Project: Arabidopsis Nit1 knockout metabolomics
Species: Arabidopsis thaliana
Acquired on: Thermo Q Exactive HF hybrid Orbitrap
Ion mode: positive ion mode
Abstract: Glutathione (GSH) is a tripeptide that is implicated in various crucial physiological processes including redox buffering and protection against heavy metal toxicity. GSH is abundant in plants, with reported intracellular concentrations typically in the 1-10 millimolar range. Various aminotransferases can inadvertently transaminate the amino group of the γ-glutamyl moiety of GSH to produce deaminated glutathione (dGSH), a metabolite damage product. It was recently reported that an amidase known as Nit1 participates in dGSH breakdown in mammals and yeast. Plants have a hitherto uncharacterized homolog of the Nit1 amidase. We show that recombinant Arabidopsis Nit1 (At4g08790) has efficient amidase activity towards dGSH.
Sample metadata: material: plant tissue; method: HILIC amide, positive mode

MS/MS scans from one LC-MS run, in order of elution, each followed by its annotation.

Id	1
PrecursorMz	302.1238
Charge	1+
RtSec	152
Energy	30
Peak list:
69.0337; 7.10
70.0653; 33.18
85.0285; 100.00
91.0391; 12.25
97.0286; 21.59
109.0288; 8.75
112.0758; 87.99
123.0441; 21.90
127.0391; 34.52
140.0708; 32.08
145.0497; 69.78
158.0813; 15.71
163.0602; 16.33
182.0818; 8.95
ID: Ion formula C13H20NO7+; adduct and structure open. Likely class: Organooxygen compounds. Estimated probability 1.00.
Peaks: m/z 69.0337 C4H5O+ | m/z 85.0285 C4H5O2+ | m/z 91.0391 C3H7O3+ | m/z 97.0286 C5H5O2+ | m/z 109.0288 C6H5O2+ | m/z 123.0441 C7H7O2+ | m/z 127.0391 C6H7O3+ | m/z 145.0497 C6H9O4+ | m/z 158.0813 C7H12NO3+ | m/z 163.0602 C6H11O5+ | m/z 182.0818 C9H12NO3+

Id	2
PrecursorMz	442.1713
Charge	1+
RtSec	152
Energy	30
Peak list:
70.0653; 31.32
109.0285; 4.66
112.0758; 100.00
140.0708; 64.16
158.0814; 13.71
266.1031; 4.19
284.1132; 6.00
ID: Ion formula C20H28NO10+; adduct and structure open. Estimated probability 0.96.
Peaks: m/z 70.0653 C4H8N+ | m/z 109.0285 C6H5O2+ | m/z 112.0758 C6H10NO+ | m/z 140.0708 C7H10NO2+ | m/z 158.0814 C7H12NO3+ | m/z 266.1031 C13H16NO5+ | m/z 284.1132 C13H18NO6+

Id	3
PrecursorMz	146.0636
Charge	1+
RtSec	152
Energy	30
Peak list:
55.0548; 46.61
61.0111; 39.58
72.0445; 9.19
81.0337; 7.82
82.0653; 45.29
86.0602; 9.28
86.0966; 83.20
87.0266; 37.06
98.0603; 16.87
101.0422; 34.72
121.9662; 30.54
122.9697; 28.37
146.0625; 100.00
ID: Ion formula C6H12NOS+; adduct and structure open. Estimated probability 0.99.
Peaks: m/z 55.0548 C4H7+ loss of C2H5NOS | m/z 61.0111 C2H5S+ loss of C4H7NO | m/z 72.0445 C3H6NO+ loss of C3H6S | m/z 81.0337 C5H5O+ loss of CH7NS | m/z 82.0653 C5H8N+ loss of CH4OS | m/z 86.0602 C4H8NO+ loss of C2H4S | m/z 86.0966 C5H12N+ loss of COS | m/z 87.0266 C4H7S+ loss of C2H5NO | m/z 98.0603 C5H8NO+ loss of CH4S | m/z 101.0422 C5H9S+ loss of CH3NO | m/z 146.0625 C6H12NOS+ precursor

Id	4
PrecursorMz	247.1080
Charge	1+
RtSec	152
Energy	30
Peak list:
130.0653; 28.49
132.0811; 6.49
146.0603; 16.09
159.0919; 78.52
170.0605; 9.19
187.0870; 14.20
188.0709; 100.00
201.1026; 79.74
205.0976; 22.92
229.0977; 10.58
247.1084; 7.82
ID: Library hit: N-Acetyltryptophan; C13H14N2O3; [M+H]+; CC(O)=NC(Cc1c[nH]c2ccccc12)C(=O)O.
Peaks: m/z 130.0653 C9H8N+ indolylmethyl (quinolinium) | m/z 132.0811 C9H10N+ from *Cc1c[nH]c2ccccc12 | m/z 146.0603 C9H8NO+ | m/z 159.0919 C10H11N2+ tryptophan immonium | m/z 170.0605 C11H8NO+ loss of C2H7NO2 | m/z 187.0870 C11H11N2O+ loss of C2H4O2 | m/z 188.0709 C11H10NO2+ from *C(Cc1c[nH]c2ccccc12)C(=O)O | m/z 201.1026 C12H13N2O+ loss of CH2O2 | m/z 205.0976 C11H13N2O2+ loss of C2H2O | m/z 229.0977 C13H13N2O2+ loss of H2O | m/z 247.1084 C13H15N2O3+ precursor

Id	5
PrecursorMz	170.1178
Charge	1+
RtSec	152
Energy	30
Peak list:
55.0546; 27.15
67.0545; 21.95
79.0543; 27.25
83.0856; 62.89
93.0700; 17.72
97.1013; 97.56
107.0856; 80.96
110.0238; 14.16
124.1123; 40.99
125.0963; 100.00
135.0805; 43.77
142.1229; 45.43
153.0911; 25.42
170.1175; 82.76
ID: Ion formula C9H16NO2+; adduct and structure open. Estimated probability 1.00.
Peaks: m/z 55.0546 C4H7+ | m/z 67.0545 C5H7+ | m/z 79.0543 C6H7+ loss of C3H9NO2 | m/z 83.0856 C6H11+ loss of C3H5NO2 | m/z 93.0700 C7H9+ loss of C2H7NO2 | m/z 97.1013 C7H13+ loss of C2H3NO2 | m/z 107.0856 C8H11+ loss of CH5NO2 | m/z 124.1123 C8H14N+ loss of CH2O2 | m/z 125.0963 C8H13O+ loss of CH3NO | m/z 135.0805 C9H11O+ loss of H2O + NH3 | m/z 142.1229 C8H16NO+ loss of CO | m/z 153.0911 C9H13O2+ loss of NH3 | m/z 170.1175 C9H16NO2+ precursor

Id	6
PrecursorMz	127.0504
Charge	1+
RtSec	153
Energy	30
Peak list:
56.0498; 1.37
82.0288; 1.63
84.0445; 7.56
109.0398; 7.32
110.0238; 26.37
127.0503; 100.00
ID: [M+H]+ of Thymine (C5H6N2O2); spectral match. Cc1cnc(O)nc1O A positional isomer or stereoisomer could give the same spectrum.
Peaks: m/z 56.0498 C3H6N+ loss of C2HNO2 | m/z 82.0288 C4H4NO+ loss of CH3NO | m/z 84.0445 C4H6NO+ loss of HNCO | m/z 109.0398 C5H5N2O+ loss of H2O | m/z 110.0238 C5H4NO2+ loss of NH3 | m/z 127.0503 C5H7N2O2+ precursor

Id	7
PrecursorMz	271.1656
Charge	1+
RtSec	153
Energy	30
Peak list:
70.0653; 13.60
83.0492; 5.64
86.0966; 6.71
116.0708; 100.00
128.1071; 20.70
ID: Ion C13H23N2O4+, likely [M+H]+ of C13H22N2O4; structure open. Estimated probability 1.00.
Possible structures for C13H22N2O4 [M+H]+ (probability): CC(=O)NC(CC(C)C)C(=O)N1CCCC1C(=O)O: 10% | CCC(C)C(NC(C)=O)C(=O)N1CCCC1C(=O)O (in silico): 7% | something else: 83%
Peaks: m/z 70.0653 C4H8N+ | m/z 83.0492 C5H7O+ | m/z 86.0966 C5H12N+ | m/z 116.0708 C5H10NO2+ | m/z 128.1071 C7H14NO+

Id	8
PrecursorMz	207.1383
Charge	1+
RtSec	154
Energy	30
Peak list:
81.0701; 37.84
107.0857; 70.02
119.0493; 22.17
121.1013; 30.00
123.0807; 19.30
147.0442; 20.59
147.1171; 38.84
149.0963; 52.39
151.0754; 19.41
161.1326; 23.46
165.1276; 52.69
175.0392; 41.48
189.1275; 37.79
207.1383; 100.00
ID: Ion formula C13H19O2+; adduct and structure open. Estimated probability 0.98.
Peaks: m/z 81.0701 C6H9+ | m/z 107.0857 C8H11+ | m/z 119.0493 C8H7O+ loss of C5H12O | m/z 121.1013 C9H13+ loss of C4H6O2 | m/z 123.0807 C8H11O+ loss of C5H8O | m/z 147.1171 C11H15+ loss of C2H4O2 | m/z 149.0963 C10H13O+ loss of C3H6O | m/z 151.0754 C9H11O2+ loss of C4H8 | m/z 161.1326 C12H17+ loss of CH2O2 | m/z 165.1276 C11H17O+ loss of C2H2O | m/z 189.1275 C13H17O+ loss of H2O | m/z 207.1383 C13H19O2+ precursor

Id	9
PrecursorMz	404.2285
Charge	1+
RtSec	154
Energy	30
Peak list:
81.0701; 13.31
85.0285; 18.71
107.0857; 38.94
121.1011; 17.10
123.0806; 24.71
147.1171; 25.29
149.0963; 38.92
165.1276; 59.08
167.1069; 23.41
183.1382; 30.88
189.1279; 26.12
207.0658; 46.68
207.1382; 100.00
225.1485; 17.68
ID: Ion C19H34NO8+, likely [M+NH4]+ of C19H30O8; structure open. Estimated probability 0.99.
Peaks: m/z 81.0701 C6H9+ | m/z 85.0285 C4H5O2+ | m/z 107.0857 C8H11+ | m/z 121.1011 C9H13+ | m/z 123.0806 C8H11O+ | m/z 147.1171 C11H15+ | m/z 149.0963 C10H13O+ | m/z 165.1276 C11H17O+ | m/z 167.1069 C10H15O2+ | m/z 183.1382 C11H19O2+ | m/z 189.1279 C13H17O+ | m/z 207.0658 C11H11O4+ | m/z 207.1382 C13H19O2+ | m/z 225.1485 C13H21O3+

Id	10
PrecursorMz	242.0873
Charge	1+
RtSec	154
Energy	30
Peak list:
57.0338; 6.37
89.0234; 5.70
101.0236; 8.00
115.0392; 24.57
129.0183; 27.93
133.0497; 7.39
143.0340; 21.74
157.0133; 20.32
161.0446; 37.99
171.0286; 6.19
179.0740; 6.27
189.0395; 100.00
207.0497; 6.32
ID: Ion C7H16NO8+, likely [M+NH4]+ of C7H12O8; structure open. Estimated probability 1.00.
Possible structures for C7H12O8 [M+NH4]+ (probability): 2,3,5-trihydroxy-4-methoxyhexanedioic acid, COC(C(O)C(=O)O)C(O)C(O)C(=O)O: 7% | 3,4,5,6-tetrahydroxy-4-methoxyoxane-2-carboxylic acid, COC1(O)C(O)C(O)OC(C(=O)O)C1O: 4% | 3,4,5,6-tetrahydroxy-3-methoxyoxane-2-carboxylic acid, COC1(O)C(C(=O)O)OC(O)C(O)C1O: 4% | 2,3,4-trihydroxy-5-methoxyhexanedioic acid, COC(C(=O)O)C(O)C(O)C(O)C(=O)O (in silico): 3% | something else: 82%
Peaks: m/z 57.0338 C3H5O+ | m/z 89.0234 C3H5O3+ | m/z 101.0236 C4H5O3+ | m/z 115.0392 C5H7O3+ | m/z 129.0183 C5H5O4+ | m/z 133.0497 C5H9O4+ | m/z 143.0340 C6H7O4+ loss of CH9NO4 | m/z 157.0133 C6H5O5+ loss of CH11NO3 | m/z 161.0446 C6H9O5+ loss of CH7NO3 | m/z 171.0286 C7H7O5+ loss of H9NO3 | m/z 189.0395 C7H9O6+ loss of 2 H2O + NH3 | m/z 207.0497 C7H11O7+ loss of H2O + NH3

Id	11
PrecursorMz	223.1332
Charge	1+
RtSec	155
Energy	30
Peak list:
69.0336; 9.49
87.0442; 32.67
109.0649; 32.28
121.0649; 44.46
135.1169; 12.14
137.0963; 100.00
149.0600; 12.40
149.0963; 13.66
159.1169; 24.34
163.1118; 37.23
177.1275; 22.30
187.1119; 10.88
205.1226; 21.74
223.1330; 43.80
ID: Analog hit: 2-(6-hydroxy-6-methyloctyl)-2H-furan-5-one | CCC(C)(O)CCCCCC1C=CC(=O)O1 | [M+H-H2O]+ | delta +13.9793 | +O -H2. That gives C13H19O3+. The scaffold is a hypothesis.
Peaks: m/z 69.0336 C4H5O+ | m/z 109.0649 C7H9O+ | m/z 121.0649 C8H9O+ | m/z 135.1169 C10H15+ loss of C3H4O3 | m/z 137.0963 C9H13O+ loss of C4H6O2 | m/z 149.0600 C9H9O2+ loss of C4H10O | m/z 149.0963 C10H13O+ loss of C3H6O2 | m/z 163.1118 C11H15O+ loss of C2H4O2 | m/z 177.1275 C12H17O+ loss of CH2O2 | m/z 187.1119 C13H15O+ loss of 2 H2O | m/z 205.1226 C13H17O2+ loss of H2O | m/z 223.1330 C13H19O3+ precursor

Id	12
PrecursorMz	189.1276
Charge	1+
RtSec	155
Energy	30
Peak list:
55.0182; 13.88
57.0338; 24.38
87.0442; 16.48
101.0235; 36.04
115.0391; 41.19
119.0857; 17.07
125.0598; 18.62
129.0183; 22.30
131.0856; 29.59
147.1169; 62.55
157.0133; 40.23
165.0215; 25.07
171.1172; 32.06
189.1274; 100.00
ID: Ion formula C13H17O+; adduct and structure open. Possibly formed in the source. Estimated probability 0.92.
Peaks: m/z 55.0182 C3H3O+ | m/z 57.0338 C3H5O+ | m/z 119.0857 C9H11+ loss of C4H6O | m/z 131.0856 C10H11+ loss of C3H6O | m/z 147.1169 C11H15+ loss of C2H2O | m/z 171.1172 C13H15+ loss of H2O | m/z 189.1274 C13H17O+ precursor

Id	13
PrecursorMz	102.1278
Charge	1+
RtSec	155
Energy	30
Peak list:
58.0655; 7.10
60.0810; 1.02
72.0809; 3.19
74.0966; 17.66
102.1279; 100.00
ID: Ion C6H16N+, likely [M+H]+ of C6H15N; structure open. Estimated probability 0.92.
Possible structures for C6H15N [M+H]+ (probability): Triethylamine, CCN(CC)CC: 45% | something else: 55%
Peaks: m/z 58.0655 C3H8N+ loss of C3H8 | m/z 60.0810 C3H10N+ loss of C3H6 | m/z 72.0809 C4H10N+ loss of C2H6 | m/z 74.0966 C4H12N+ loss of C2H4 | m/z 102.1279 C6H16N+ precursor

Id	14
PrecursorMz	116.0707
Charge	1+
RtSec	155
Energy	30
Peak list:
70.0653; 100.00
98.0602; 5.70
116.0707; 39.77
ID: Ion formula C5H10NO2+; adduct and structure open. Likely class: Carboxylic acids and derivatives. Possibly formed in the source. Estimated probability 1.00.
Peaks: m/z 70.0653 C4H8N+ loss of CH2O2 | m/z 98.0602 C5H8NO+ loss of H2O | m/z 116.0707 C5H10NO2+ precursor

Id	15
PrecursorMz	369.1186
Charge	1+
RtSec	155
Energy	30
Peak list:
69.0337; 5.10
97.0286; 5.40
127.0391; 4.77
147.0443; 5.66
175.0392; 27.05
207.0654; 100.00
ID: Ion formula C17H21O9+; adduct and structure open. Estimated probability 1.00.
Peaks: m/z 69.0337 C4H5O+ | m/z 97.0286 C5H5O2+ | m/z 127.0391 C6H7O3+ | m/z 147.0443 C9H7O2+ | m/z 175.0392 C10H7O3+ | m/z 207.0654 C11H11O4+

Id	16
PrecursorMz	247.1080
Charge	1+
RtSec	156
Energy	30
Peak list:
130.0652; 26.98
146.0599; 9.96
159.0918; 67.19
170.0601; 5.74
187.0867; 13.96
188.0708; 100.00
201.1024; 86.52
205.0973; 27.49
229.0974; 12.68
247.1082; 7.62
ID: N-Acetyltryptophan, C13H14N2O3, [M+H]+, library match (level 2). SMILES CC(O)=NC(Cc1c[nH]c2ccccc12)C(=O)O A positional isomer or stereoisomer could give the same spectrum.
Peaks: m/z 130.0652 C9H8N+ indolylmethyl (quinolinium) | m/z 146.0599 C9H8NO+ | m/z 159.0918 C10H11N2+ tryptophan immonium | m/z 170.0601 C11H8NO+ loss of C2H7NO2 | m/z 187.0867 C11H11N2O+ loss of C2H4O2 | m/z 188.0708 C11H10NO2+ from *C(Cc1c[nH]c2ccccc12)C(=O)O | m/z 201.1024 C12H13N2O+ loss of CH2O2 | m/z 205.0973 C11H13N2O2+ loss of C2H2O | m/z 229.0974 C13H13N2O2+ loss of H2O | m/z 247.1082 C13H15N2O3+ precursor

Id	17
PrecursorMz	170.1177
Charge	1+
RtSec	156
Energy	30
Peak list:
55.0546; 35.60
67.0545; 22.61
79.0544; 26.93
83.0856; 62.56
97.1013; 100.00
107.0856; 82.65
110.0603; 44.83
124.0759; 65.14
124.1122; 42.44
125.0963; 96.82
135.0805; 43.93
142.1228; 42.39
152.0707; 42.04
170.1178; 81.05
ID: Ion formula C9H16NO2+; adduct and structure open. Estimated probability 1.00.
Possible structures for C9H17NO3 [M+H-H2O]+ (probability): 9-amino-9-oxononanoic acid, NC(=O)CCCCCCCC(=O)O: 10% | something else: 90%
Peaks: m/z 55.0546 C4H7+ | m/z 67.0545 C5H7+ | m/z 79.0544 C6H7+ loss of C3H9NO2 | m/z 83.0856 C6H11+ loss of C3H5NO2 | m/z 97.1013 C7H13+ loss of C2H3NO2 | m/z 107.0856 C8H11+ loss of CH5NO2 | m/z 110.0603 C6H8NO+ loss of C3H8O | m/z 124.0759 C7H10NO+ loss of C2H6O | m/z 124.1122 C8H14N+ loss of CH2O2 | m/z 125.0963 C8H13O+ loss of CH3NO | m/z 135.0805 C9H11O+ loss of H2O + NH3 | m/z 142.1228 C8H16NO+ loss of CO | m/z 170.1178 C9H16NO2+ precursor

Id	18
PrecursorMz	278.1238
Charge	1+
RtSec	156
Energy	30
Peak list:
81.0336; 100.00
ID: Ion C11H20NO7+, likely [M+NH4]+ of C11H16O7; structure open. Likely class: Organooxygen compounds. Estimated probability 0.91.
Possible structures for C11H16O7 [M+NH4]+ (probability): 2-(furan-2-ylmethoxy)-6-(hydroxymethyl)oxane-3,4,5-triol, OCC1OC(OCc2ccco2)C(O)C(O)C1O (in silico): 19% | beta-Furfuryl-beta-glucoside, OCC1OC(OCc2ccoc2)C(O)C(O)C1O: 6% | something else: 75%
Peaks: m/z 81.0336 C5H5O+

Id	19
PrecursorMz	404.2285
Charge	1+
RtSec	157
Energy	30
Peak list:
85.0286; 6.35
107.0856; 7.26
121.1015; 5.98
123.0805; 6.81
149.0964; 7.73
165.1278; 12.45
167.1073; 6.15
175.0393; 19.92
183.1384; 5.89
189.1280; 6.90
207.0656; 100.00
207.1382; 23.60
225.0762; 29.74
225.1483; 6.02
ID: Ion C19H34NO8+, likely [M+NH4]+ of C19H30O8; structure open. Estimated probability 0.96.
Possible structures for C19H30O8 [M+NH4]+ (probability): CC(=O)C=CC12OC1(C)CC(OC1OC(CO)C(O)C(O)C1O)CC2(C)C: 8% | Sonchuionoside C, CC(=O)C=CC1=C(C)C(O)C(OC2OC(CO)C(O)C(O)C2O)CC1(C)C: 3% | something else: 89%
Peaks: m/z 85.0286 C4H5O2+ | m/z 107.0856 C8H11+ | m/z 121.1015 C9H13+ | m/z 123.0805 C8H11O+ | m/z 149.0964 C10H13O+ | m/z 165.1278 C11H17O+ | m/z 167.1073 C10H15O2+ | m/z 175.0393 C10H7O3+ | m/z 183.1384 C11H19O2+ | m/z 189.1280 C13H17O+ | m/z 207.0656 C11H11O4+ | m/z 207.1382 C13H19O2+ | m/z 225.1483 C13H21O3+

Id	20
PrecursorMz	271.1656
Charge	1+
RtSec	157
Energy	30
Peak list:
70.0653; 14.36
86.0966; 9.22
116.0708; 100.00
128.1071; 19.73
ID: Ion C13H23N2O4+, likely [M+H]+ of C13H22N2O4; structure open. Estimated probability 1.00.
Possible structures for C13H22N2O4 [M+H]+ (probability): CC(=O)NC(CC(C)C)C(=O)N1CCCC1C(=O)O: 10% | CCC(C)C(NC(C)=O)C(=O)N1CCCC1C(=O)O (in silico): 7% | something else: 83%
Peaks: m/z 70.0653 C4H8N+ | m/z 86.0966 C5H12N+ | m/z 116.0708 C5H10NO2+ | m/z 128.1071 C7H14NO+

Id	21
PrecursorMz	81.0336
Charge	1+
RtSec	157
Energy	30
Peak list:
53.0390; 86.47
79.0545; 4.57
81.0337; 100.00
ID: Ion formula C5H5O+; adduct and structure open. Estimated probability 1.00.
Peaks: m/z 53.0390 C4H5+ loss of CO | m/z 81.0337 C5H5O+ precursor

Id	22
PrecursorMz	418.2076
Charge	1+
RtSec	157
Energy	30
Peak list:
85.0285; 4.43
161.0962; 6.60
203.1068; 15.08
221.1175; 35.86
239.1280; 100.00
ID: Ion C19H32NO9+, likely [M+NH4]+ of C19H28O9; structure open. Estimated probability 0.99.
Possible structures for C19H28O9 [M+NH4]+ (probability): CC(=O)C=CC12OC1(C)C(=O)C(OC1OC(CO)C(O)C(O)C1O)CC2(C)C: 21% | Hexose +, CC1=CC(=O)CC(C)(C)C1(O)C=CC(=O)COC1OC(CO)C(O)C(O)C1O: 8% | CC(=O)C=CC12OC1(C)C(OC1OC(CO)C(O)C(O)C1O)C(=O)CC2(C)C (in silico): 6% | something else: 65%
Peaks: m/z 85.0285 C4H5O2+ | m/z 161.0962 C11H13O+ | m/z 203.1068 C13H15O2+ | m/z 221.1175 C13H17O3+ | m/z 239.1280 C13H19O4+

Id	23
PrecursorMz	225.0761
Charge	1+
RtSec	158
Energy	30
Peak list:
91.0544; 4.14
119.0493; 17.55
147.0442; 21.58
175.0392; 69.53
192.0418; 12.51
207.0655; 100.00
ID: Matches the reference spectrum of Sinapic acid. Formula C11H12O5, ion [M+H]+, structure COc1cc(C=CC(=O)O)cc(OC)c1O. Co-elutes with 19, which gives this ion as a fragment: possibly formed in the source.
Peaks: m/z 91.0544 C7H7+ benzyl/tropylium | m/z 119.0493 C8H7O+ | m/z 147.0442 C9H7O2+ coumaroyl acylium | m/z 175.0392 C10H7O3+ loss of CH6O2 | m/z 192.0418 C10H8O4+• | m/z 207.0655 C11H11O4+ loss of H2O

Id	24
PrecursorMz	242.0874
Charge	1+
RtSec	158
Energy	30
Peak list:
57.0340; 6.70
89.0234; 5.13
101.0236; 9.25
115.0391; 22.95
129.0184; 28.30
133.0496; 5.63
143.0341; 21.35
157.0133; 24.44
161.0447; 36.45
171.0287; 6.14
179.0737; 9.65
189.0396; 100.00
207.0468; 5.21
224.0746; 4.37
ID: Ion C7H16NO8+, likely [M+NH4]+ of C7H12O8; structure open. Estimated probability 1.00.
Possible structures for C7H12O8 [M+NH4]+ (probability): 2,3,5-trihydroxy-4-methoxyhexanedioic acid, COC(C(O)C(=O)O)C(O)C(O)C(=O)O: 7% | 3,4,5,6-tetrahydroxy-4-methoxyoxane-2-carboxylic acid, COC1(O)C(O)C(O)OC(C(=O)O)C1O: 4% | 3,4,5,6-tetrahydroxy-3-methoxyoxane-2-carboxylic acid, COC1(O)C(C(=O)O)OC(O)C(O)C1O: 4% | 2,3,4-trihydroxy-5-methoxyhexanedioic acid, COC(C(=O)O)C(O)C(O)C(O)C(=O)O (in silico): 3% | something else: 82%
Peaks: m/z 57.0340 C3H5O+ | m/z 89.0234 C3H5O3+ | m/z 101.0236 C4H5O3+ | m/z 115.0391 C5H7O3+ | m/z 129.0184 C5H5O4+ | m/z 133.0496 C5H9O4+ | m/z 143.0341 C6H7O4+ loss of CH9NO4 | m/z 157.0133 C6H5O5+ loss of CH11NO3 | m/z 161.0447 C6H9O5+ loss of CH7NO3 | m/z 171.0287 C7H7O5+ loss of H9NO3 | m/z 189.0396 C7H9O6+ loss of 2 H2O + NH3

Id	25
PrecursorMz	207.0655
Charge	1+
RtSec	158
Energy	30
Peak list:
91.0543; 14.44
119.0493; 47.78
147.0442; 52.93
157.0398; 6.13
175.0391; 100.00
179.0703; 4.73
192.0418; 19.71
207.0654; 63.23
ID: Ion formula C11H11O4+; adduct and structure open. Possibly formed in the source. Estimated probability 1.00.
Peaks: m/z 91.0543 C7H7+ | m/z 119.0493 C8H7O+ loss of C3H4O3 | m/z 147.0442 C9H7O2+ loss of C2H4O2 | m/z 175.0391 C10H7O3+ loss of CH4O | m/z 179.0703 C10H11O3+ loss of CO | m/z 192.0418 C10H8O4+• | m/z 207.0654 C11H11O4+ precursor

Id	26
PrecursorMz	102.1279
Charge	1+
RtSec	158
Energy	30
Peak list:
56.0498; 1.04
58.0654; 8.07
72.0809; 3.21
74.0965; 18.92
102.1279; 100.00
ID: Ion C6H16N+, likely [M+H]+ of C6H15N; structure open. Likely class: Organonitrogen compounds. Estimated probability 0.92.
Possible structures for C6H15N [M+H]+ (probability): Triethylamine, CCN(CC)CC: 45% | something else: 55%
Peaks: m/z 58.0654 C3H8N+ loss of C3H8 | m/z 72.0809 C4H10N+ loss of C2H6 | m/z 74.0965 C4H12N+ loss of C2H4 | m/z 102.1279 C6H16N+ precursor

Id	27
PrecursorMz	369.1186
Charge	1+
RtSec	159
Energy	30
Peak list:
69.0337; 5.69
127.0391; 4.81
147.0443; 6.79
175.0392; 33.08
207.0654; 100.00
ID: Ion formula C17H21O9+; adduct and structure open. Estimated probability 1.00.
Peaks: m/z 69.0337 C4H5O+ | m/z 127.0391 C6H7O3+ | m/z 147.0443 C9H7O2+ | m/z 175.0392 C10H7O3+ | m/z 207.0654 C11H11O4+

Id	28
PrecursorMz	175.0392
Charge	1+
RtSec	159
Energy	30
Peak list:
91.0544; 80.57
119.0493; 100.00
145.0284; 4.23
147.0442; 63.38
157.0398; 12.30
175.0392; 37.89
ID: Ion formula C10H7O3+; adduct and structure open. Possibly formed in the source. Estimated probability 1.00.
Peaks: m/z 91.0544 C7H7+ loss of C3O3 | m/z 119.0493 C8H7O+ loss of C2O2 | m/z 145.0284 C9H5O2+ loss of CH2O | m/z 147.0442 C9H7O2+ loss of CO | m/z 175.0392 C10H7O3+ precursor

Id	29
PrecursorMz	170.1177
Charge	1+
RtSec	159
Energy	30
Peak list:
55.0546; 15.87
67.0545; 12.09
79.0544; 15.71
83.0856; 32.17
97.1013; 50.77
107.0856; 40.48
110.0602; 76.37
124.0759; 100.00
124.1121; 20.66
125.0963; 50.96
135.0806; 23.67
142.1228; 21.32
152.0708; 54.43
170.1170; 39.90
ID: Ion formula C9H16NO2+; adduct and structure open. Estimated probability 0.99.
Peaks: m/z 55.0546 C4H7+ | m/z 67.0545 C5H7+ | m/z 79.0544 C6H7+ loss of C3H9NO2 | m/z 83.0856 C6H11+ loss of C3H5NO2 | m/z 97.1013 C7H13+ loss of C2H3NO2 | m/z 107.0856 C8H11+ loss of CH5NO2 | m/z 110.0602 C6H8NO+ loss of C3H8O | m/z 124.0759 C7H10NO+ loss of C2H6O | m/z 124.1121 C8H14N+ loss of CH2O2 | m/z 125.0963 C8H13O+ loss of CH3NO | m/z 135.0806 C9H11O+ loss of H2O + NH3 | m/z 142.1228 C8H16NO+ loss of CO | m/z 170.1170 C9H16NO2+ precursor

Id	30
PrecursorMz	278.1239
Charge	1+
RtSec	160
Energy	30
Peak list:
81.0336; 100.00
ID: Ion C11H20NO7+, likely [M+NH4]+ of C11H16O7; structure open. Likely class: Organooxygen compounds. Estimated probability 0.91.
Possible structures for C11H16O7 [M+NH4]+ (probability): 2-(furan-2-ylmethoxy)-6-(hydroxymethyl)oxane-3,4,5-triol, OCC1OC(OCc2ccco2)C(O)C(O)C1O (in silico): 19% | beta-Furfuryl-beta-glucoside, OCC1OC(OCc2ccoc2)C(O)C(O)C1O: 6% | something else: 75%
Peaks: m/z 81.0336 C5H5O+

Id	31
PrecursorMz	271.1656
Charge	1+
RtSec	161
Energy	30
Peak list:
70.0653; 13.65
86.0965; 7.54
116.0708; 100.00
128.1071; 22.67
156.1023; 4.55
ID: Ion C13H23N2O4+, likely [M+H]+ of C13H22N2O4; structure open. Likely class: Carboxylic acids and derivatives. Estimated probability 1.00.
Possible structures for C13H22N2O4 [M+H]+ (probability): CC(=O)NC(CC(C)C)C(=O)N1CCCC1C(=O)O: 10% | CCC(C)C(NC(C)=O)C(=O)N1CCCC1C(=O)O (in silico): 7% | something else: 83%
Peaks: m/z 70.0653 C4H8N+ | m/z 86.0965 C5H12N+ | m/z 116.0708 C5H10NO2+ | m/z 128.1071 C7H14NO+ | m/z 156.1023 C8H14NO2+

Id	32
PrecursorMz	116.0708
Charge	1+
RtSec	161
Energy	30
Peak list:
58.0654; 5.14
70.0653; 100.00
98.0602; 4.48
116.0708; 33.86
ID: Ion formula C5H10NO2+; adduct and structure open. Possibly formed in the source. Estimated probability 1.00.
Peaks: m/z 58.0654 C3H8N+ loss of C2H2O2 | m/z 70.0653 C4H8N+ loss of CH2O2 | m/z 98.0602 C5H8NO+ loss of H2O | m/z 116.0708 C5H10NO2+ precursor

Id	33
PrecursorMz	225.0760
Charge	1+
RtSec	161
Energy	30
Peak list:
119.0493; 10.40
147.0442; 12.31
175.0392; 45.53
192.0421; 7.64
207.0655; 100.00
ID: Neutral formula C11H12O5 ([M+H]+); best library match Sinapic acid, SMILES COc1cc(C=CC(=O)O)cc(OC)c1O.
Peaks: m/z 119.0493 C8H7O+ | m/z 147.0442 C9H7O2+ coumaroyl acylium | m/z 175.0392 C10H7O3+ loss of CH6O2 | m/z 207.0655 C11H11O4+ loss of H2O
